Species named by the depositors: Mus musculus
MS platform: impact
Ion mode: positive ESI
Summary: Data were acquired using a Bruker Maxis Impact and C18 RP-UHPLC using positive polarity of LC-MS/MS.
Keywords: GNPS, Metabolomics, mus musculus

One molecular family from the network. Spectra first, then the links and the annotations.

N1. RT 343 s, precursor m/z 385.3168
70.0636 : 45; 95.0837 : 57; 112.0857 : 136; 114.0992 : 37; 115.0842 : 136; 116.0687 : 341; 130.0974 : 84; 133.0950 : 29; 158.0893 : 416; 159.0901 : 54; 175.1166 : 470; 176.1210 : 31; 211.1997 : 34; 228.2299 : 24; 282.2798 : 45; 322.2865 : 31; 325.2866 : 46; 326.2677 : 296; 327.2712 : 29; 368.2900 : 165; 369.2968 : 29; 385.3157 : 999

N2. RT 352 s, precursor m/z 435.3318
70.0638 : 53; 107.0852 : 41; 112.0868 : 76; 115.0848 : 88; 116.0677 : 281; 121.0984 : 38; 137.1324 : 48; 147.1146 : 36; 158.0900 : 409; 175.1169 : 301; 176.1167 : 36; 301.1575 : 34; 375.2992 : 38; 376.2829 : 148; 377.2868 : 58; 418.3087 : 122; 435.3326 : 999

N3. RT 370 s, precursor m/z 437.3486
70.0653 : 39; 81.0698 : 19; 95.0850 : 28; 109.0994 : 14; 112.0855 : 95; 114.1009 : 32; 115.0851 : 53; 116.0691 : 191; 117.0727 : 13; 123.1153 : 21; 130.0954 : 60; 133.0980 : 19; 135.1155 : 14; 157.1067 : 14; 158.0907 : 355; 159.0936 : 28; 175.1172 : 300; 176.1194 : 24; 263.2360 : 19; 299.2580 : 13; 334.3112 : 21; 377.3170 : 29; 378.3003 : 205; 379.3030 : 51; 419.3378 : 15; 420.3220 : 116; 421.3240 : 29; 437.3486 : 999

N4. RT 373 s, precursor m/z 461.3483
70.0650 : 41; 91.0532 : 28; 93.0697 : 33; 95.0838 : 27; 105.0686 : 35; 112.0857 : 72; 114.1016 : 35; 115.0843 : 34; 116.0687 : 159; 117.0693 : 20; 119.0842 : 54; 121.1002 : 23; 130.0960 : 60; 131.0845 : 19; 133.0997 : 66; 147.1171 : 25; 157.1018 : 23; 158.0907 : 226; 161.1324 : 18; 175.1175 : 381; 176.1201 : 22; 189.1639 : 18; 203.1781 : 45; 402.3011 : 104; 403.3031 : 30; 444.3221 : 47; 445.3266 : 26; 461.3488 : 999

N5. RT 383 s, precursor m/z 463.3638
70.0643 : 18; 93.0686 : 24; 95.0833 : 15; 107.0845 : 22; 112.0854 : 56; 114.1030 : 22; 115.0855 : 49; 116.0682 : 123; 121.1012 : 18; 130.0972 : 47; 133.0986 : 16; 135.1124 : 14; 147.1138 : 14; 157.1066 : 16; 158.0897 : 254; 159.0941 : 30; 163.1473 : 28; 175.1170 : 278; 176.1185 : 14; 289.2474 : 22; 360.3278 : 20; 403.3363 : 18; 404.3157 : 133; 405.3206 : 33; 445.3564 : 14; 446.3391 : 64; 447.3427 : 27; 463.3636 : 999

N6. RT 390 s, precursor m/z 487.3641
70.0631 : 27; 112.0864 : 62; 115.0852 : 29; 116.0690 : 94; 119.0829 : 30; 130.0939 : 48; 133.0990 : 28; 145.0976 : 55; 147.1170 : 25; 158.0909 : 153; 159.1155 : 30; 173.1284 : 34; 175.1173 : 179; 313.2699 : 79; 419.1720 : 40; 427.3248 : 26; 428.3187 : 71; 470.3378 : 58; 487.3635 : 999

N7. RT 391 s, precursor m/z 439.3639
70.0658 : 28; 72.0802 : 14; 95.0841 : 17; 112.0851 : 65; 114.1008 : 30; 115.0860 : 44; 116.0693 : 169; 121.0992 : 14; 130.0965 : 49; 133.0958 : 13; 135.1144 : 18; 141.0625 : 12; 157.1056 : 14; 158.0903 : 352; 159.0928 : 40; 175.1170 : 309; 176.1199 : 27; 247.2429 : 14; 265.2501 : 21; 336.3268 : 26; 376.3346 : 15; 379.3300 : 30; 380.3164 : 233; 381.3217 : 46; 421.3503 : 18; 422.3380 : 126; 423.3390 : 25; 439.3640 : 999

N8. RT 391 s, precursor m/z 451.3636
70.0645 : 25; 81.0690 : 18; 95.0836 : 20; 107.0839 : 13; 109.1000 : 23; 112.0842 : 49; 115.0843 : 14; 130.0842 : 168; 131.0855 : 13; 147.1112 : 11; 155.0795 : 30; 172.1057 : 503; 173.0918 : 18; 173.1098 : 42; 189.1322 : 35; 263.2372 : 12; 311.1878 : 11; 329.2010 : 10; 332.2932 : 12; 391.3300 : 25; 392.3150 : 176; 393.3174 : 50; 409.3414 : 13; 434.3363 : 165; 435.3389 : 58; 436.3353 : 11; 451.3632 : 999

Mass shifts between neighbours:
N7 vs N3: delta m/z 2.0153, +H2
N5 vs N7: delta m/z 23.9999, +C2
N7 vs N1: delta m/z 54.0471, +C4H6
N4 vs N3: delta m/z 23.9997, +C2
N8 vs N3: delta m/z 14.0150, +CH2
N3 vs N2: delta m/z 2.0168, +H2
N6 vs N3: delta m/z 50.0155, +C4H2

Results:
N7: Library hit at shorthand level: FA 18:1 amide of arginine | C24H46N4O3 | [M+H]+. The chain is known only by its carbons and double bonds. Belongs to N-acyl amide.
N3: Fragments: 175.1172 C6H15N4O2+, 158.0907 C6H12N3O2+, 130.0954 C5H12N3O+, 116.0691 C5H10NO2+, 115.0851 C5H11N2O+, 112.0855 C5H10N3+. FA 18:2 amide of arginine, C24H44N4O3, [M+H]+ (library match). The chain is known only by its carbons and double bonds. Class: N-acyl amide.
N5: C26H46N4O3, seen as [M+H]+: FA 20:3 amide of arginine. (N-acyl amide)
N1: Peaks explained: 368.2900 C20H38N3O3+, 326.2677 C19H36NO3+, 175.1166 C6H15N4O2+, 158.0893 C6H12N3O2+, 116.0687 C5H10NO2+, 115.0842 C5H11N2O+. Likely formula C20H40N4O3 ([M+H]+, ion C20H41N4O3+). Likely class: Carboxylic acids and derivatives.
N4: Lipid FA 20:4 amide of arginine (C26H44N4O3, [M+H]+), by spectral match. Belongs to N-acyl amide.
N8: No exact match. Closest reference: FA 18:2 amide of arginine ([M+H]+ 437.3486), shifted by +14.0157 (+CH2). So [M+H]+ of C25H46N4O3. Suggests one more CH2 (methylated form or homolog). The formula is firmer than the structure.
N2: Likely formula C24H42N4O3 ([M+H]+, ion C24H43N4O3+). Likely class: Carboxylic acids and derivatives.
N6: Level 3: C28H46N4O3 | [M+H]+ | FA 22:5 amide of arginine or isomer. Class: N-acyl amide.
